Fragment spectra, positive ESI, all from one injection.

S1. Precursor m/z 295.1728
large	133.065 [C9H9O+] / 135.080 [C9H11O+] / 165.037 [C9H9OS+]
medium	95.086 [C7H11+] / 105.070 [C8H9+] / 107.086 [C8H11+] / 109.101 [C8H13+] / 134.073 [C9H10O+•] / 151.075 [C9H11O2+] / 167.053 [C9H11OS+] / 179.052 [C10H11OS+] / 263.163 / 277.161 / 295.169
Assignment: The ion is C17H27O2S+. RT = 651 s

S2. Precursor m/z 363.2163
large	95.086 [C7H11+] / 331.190 [C20H27O4+ (CH4O lost)] / 363.218 [precursor]
medium	81.071 [C6H9+] / 107.086 [C8H11+] / 109.102 [C8H13+] / 119.086 [C9H11+] / 123.081 [C8H11O+] / 137.096 [C9H13O+] / 140.053 / 159.117 [C12H15+] / 285.185 / 303.195 / 313.180 [C20H25O3+ (CH6O2 lost)]
Assignment: The ion is C21H31O5+. RT = 652 s

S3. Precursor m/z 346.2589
large	201.164 [C15H21+] / 219.174 [C15H23O+] / 251.201 [C16H27O2+ (C2H9NO3 lost)]
medium	81.070 [C6H9+] / 95.086 [C7H11+] / 109.102 [C8H13+] / 121.101 [C9H13+] / 123.117 [C9H15+] / 135.117 [C10H15+] / 203.179 [C15H23+] / 237.185 [C15H25O2+] / 247.169 [C16H23O2+ (C2H13NO3 lost)] / 265.180 [C16H25O3+ (C2H11NO2 lost)] / 297.207 [C17H29O4+ (CH7NO lost)]
Assignment: The ion is C18H36NO5+. RT = 654 s

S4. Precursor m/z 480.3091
large	339.289 [C21H39O3+]
medium	81.071 [C6H9+] / 83.086 [C6H11+] / 89.060 [C4H9O2+] / 91.055 [C7H7+] / 93.070 [C7H9+] / 95.086 [C7H11+] / 107.086 [C8H11+] / 109.102 [C8H13+] / 117.055 [C5H9O3+] / 121.101 [C9H13+] / 133.101 [C10H13+] / 145.122 [C8H17O2+] / 308.295 [C20H38NO+]
Assignment: Level 3: LPE 18:1 | C23H46NO7P | [M+H]+. RT = 655 s

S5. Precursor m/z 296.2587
large	81.071 [C6H9+] / 83.086 [C6H11+] / 93.070 [C7H9+] / 95.086 [C7H11+] / 107.086 [C8H11+] / 109.101 [C8H13+] / 111.044 [C6H7O2+] / 121.101 [C9H13+] / 135.117 [C10H15+] / 153.127 [C10H17O+] / 261.221 [C18H29O+ (H2O + NH3 lost)] / 279.232 [C18H31O2+ (NH3 lost)]
medium	123.117 [C9H15+] / 233.226 [C17H29+ (CH5NO2 lost)]
Assignment: The ion is C18H34NO2+. RT = 656 s

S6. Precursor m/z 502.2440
large	191.179 [C14H23+] / 248.055 [C12H10NO5+] / 280.045 [C12H10NO7+] / 440.243 [C26H34NO5+ (CH2O3 lost)]
medium	81.070 [C6H9+] / 95.086 [C7H11+] / 107.086 [C8H11+] / 109.102 [C8H13+] / 121.101 [C9H13+] / 135.117 [C10H15+] / 220.060 [C11H10NO4+] / 266.030 [C11H8NO7+] / 408.217 [C25H30NO4+ (C2H6O4 lost)] / 484.231
Assignment: The ion is C27H36NO8+. RT = 656 s

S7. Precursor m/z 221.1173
large	161.096 [C11H13O+ (C2H4O2 lost)] / 221.117 [precursor]
medium	165.055 [C9H9O3+ (C4H8 lost)] / 175.112 [C12H15O+ (CH2O2 lost)] / 179.107 [C11H15O2+ (C2H2O lost)] / 203.107 [C13H15O2+ (H2O lost)]
small	133.101 / 137.060 [C8H9O2+ (C5H8O lost)]
Assignment: The ion is C13H17O3+. RT = 658 s

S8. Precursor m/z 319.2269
large	319.226 [precursor]
medium	165.127 [C11H17O+] / 191.143 [C13H19O+] / 255.210 [C19H27+ (CH2O2 + H2O lost)] / 273.221
small	95.086 [C7H11+] / 109.101 [C8H13+] / 139.075 [C8H11O2+] / 147.117 [C11H15+] / 149.096 [C10H13O+] / 195.101 [C11H15O3+] / 217.158 [C15H21O+] / 245.226 / 301.216
Assignment: Ion C20H31O3+, likely [M+H]+ of C20H30O3; structure open. RT = 659 s

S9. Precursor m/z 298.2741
large	81.071 [C6H9+] / 83.086 [C6H11+] / 85.102 [C6H13+] / 95.086 [C7H11+] / 97.102 [C7H13+] / 99.081 [C6H11O+] / 109.101 [C8H13+] / 111.117 [C8H15+] / 113.096 [C7H13O+] / 123.117 [C9H15+] / 133.101 [C10H13+] / 245.227 [C18H29+ (2 H2O + NH3 lost)] / 263.237 [C18H31O+ (H2O + NH3 lost)] / 298.274 [precursor]
Assignment: The ion is C18H36NO2+. Likely class: Fatty Acyls. RT = 660 s

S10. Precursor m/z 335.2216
large	95.086 [C7H11+] / 317.211 [C20H29O3+ (H2O lost)] / 335.221 [precursor]
medium	81.070 [C6H9+] / 93.070 [C7H9+] / 107.086 [C8H11+] / 109.101 [C8H13+] / 119.086 [C9H11+] / 121.101 [C9H13+] / 133.101 [C10H13+] / 135.117 [C10H15+] / 257.189 / 299.200 [C20H27O2+ (2 H2O lost)] / 303.195
Assignment: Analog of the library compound (CC1=C(CCC(C)CC(=O)O)C2(C)CCCC(C)(C)C2C(=O)C1); mass difference +13.9793, +O -H2. Ion C20H31O4+, neutral C20H30O4. The formula is firmer than the structure. RT = 660 s

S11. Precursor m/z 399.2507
large	101.096 [C6H13O+ (*CCOCCCC)] / 199.073 [C6H16O5P+] / 299.161
medium	83.086 [C6H11+] / 98.985 [H4O4P+] / 143.010 [C2H8O5P+] / 399.252 [precursor]
small	125.000 [C2H6O4P+] / 243.099 [C8H20O6P+]
Assignment: Neutral formula C18H39O7P ([M+H]+); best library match Tri(butoxyethyl)phosphate, SMILES CCCCOCCOP(=O)(OCCOCCCC)OCCOCCCC. Class: Organic acids and derivatives / Organic phosphoric acids and derivatives. RT = 663 s

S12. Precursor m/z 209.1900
large	209.190 [precursor]
medium	95.086 [C7H11+] / 111.081 [C7H11O+ (C7H14 lost)] / 125.096 [C8H13O+ (C6H12 lost)] / 135.117 [C10H15+ (C4H10O lost)] / 153.127 [C10H17O+ (C4H8 lost)] / 167.143 [C11H19O+ (C3H6 lost)]
small	83.050 [C5H7O+] / 83.086 [C6H11+] / 97.065 [C6H9O+] / 107.086 [C8H11+] / 109.101 [C8H13+] / 121.101 [C9H13+ (C5H12O lost)] / 191.179 [C14H23+ (H2O lost)]
Assignment: The ion is C14H25O+. RT = 663 s

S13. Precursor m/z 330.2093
large	169.104 [C10H17S+] / 229.125 [C12H21O2S+]
medium	135.117 [C10H15+] / 186.131 [C10H20NS+] / 246.152 [C12H24NO2S+ (C5H8O lost)] / 270.188 [C15H28NOS+ (C2H4O2 lost)] / 330.214 [precursor]
small	93.069 [C7H9+] / 95.085 [C7H11+] / 102.092 [C5H12NO+] / 127.058 [C7H11S+] / 215.110 [C11H19O2S+] / 281.211 [C17H29O3+ (H3NS lost)] / 298.186
Assignment: Ion C17H32NO3S+, likely [M+H]+ of C17H31NO3S; structure open. RT = 664 s

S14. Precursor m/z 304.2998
large	91.055 [C7H7+] / 304.299 [precursor]
medium	212.237 [C14H30N+ (C7H8 lost)]
Assignment: Benzododecinium, CCCCCCCCCCCC[N+](C)(C)Cc1ccccc1 or a close isomer (C21H38N, [M]+). Likely class: Benzene and substituted derivatives. RT = 665 s.
Ranked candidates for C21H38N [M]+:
Benzododecinium, CCCCCCCCCCCC[N+](C)(C)Cc1ccccc1, p=0.97
not listed, p=0.03

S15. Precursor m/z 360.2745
large	81.070 [C6H9+] / 95.086 [C7H11+] / 109.101 [C8H13+] / 153.091 [C9H13O2+] / 215.179 [C16H23+] / 233.190 [C16H25O+] / 261.185 [C17H25O2+ (C2H13NO3 lost)] / 265.216 [C17H29O2+ (C2H9NO3 lost)] / 279.195 [C17H27O3+ (C2H11NO2 lost)] / 311.221
medium	91.055 [C7H7+] / 121.101 [C9H13+] / 135.117 [C10H15+] / 251.200 [C16H27O2+]
Assignment: Ion C19H38NO5+, likely [M+NH4]+ of C19H34O5; structure open. RT = 666 s

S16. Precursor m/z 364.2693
large	117.055 [C5H9O3+]
medium	81.071 [C6H9+] / 103.039 [C4H7O3+] / 107.086 [C8H11+] / 135.065 [C5H11O4+] / 143.107 [C8H15O2+] / 163.148 [C12H19+] / 181.159 [C12H21O+] / 225.185
small	83.086 [C6H11+] / 93.070 [C7H9+] / 95.086 [C7H11+] / 121.101 [C9H13+] / 181.123 [C11H17O2+]
Assignment: Ion C18H38NO6+, likely [M+NH4]+ of C18H34O6; structure open. RT = 666 s

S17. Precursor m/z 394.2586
large	253.195 [C19H25+] / 299.200 [C20H27O2+ (C2H9NO3 lost)] / 317.211 [C20H29O3+ (C2H7NO2 lost)]
medium	95.086 [C7H11+] / 109.101 [C8H13+] / 119.086 [C9H11+] / 121.101 [C9H13+] / 133.101 [C10H13+] / 135.117 [C10H15+] / 161.132 [C12H17+] / 197.133 [C15H17+] / 211.148 [C16H19+] / 229.159 [C16H21O+] / 271.205 [C19H27O+]
Assignment: Ion C22H36NO5+, likely [M+NH4]+ of C22H32O5; structure open. Likely class: Prenol lipids. RT = 667 s

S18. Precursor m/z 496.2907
large	163.112 [C11H15O+] / 181.122 [C11H17O2+] / 299.200 [C20H27O2+]
medium	83.050 [C5H7O+] / 109.101 [C8H13+] / 119.086 [C9H11+] / 135.117 [C10H15+] / 137.096 [C9H13O+] / 145.101 [C11H13+] / 165.127 [C11H17O+] / 257.153 [C17H21O2+] / 271.205 [C19H27O+] / 281.190 / 317.211
Assignment: Ion C26H42NO8+, likely [M+NH4]+ of C26H38O8; structure open. Likely class: Prenol lipids. RT = 668 s

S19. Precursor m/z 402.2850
large	81.071 [C6H9+] / 83.086 [C6H11+] / 93.070 [C7H9+] / 95.086 [C7H11+] / 107.086 [C8H11+] / 109.102 [C8H13+] / 119.086 [C9H11+] / 121.101 [C9H13+] / 133.101 [C10H13+] / 135.117 [C10H15+] / 177.164 [C13H21+] / 202.108 [C9H16NO4+] / 275.201 [C18H27O2+] / 353.234
Assignment: Tentative composition C21H40NO6+. RT = 669 s

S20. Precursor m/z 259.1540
large	129.018 [C5H5O4+]
medium	185.081 [C9H13O4+ (C4H10O lost)]
small	97.102 / 125.096 [C8H13O+] / 129.055 / 157.101 / 171.117 / 185.132 / 199.148
Assignment: Ion C13H23O5+, likely [M+H]+ of C13H22O5; structure open. RT = 670 s.
Ranked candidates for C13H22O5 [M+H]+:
dibutyl 2-acetylpropanedioate, CCCCOC(=O)C(C(C)=O)C(=O)OCCCC, p=0.13
dibutyl 3-oxopentanedioate, CCCCOC(=O)CC(=O)CC(=O)OCCCC, p=0.04
not listed, p=0.83

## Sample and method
Study organism: Microbiota
MS platform: Q Exactive
Material: coral reef dissolved organic matter
Method: Q Exactive
Study: 190325 TX CU18 MCSMAC MeOH H20 FA
Tags: DOM, Coral Reef
Accession: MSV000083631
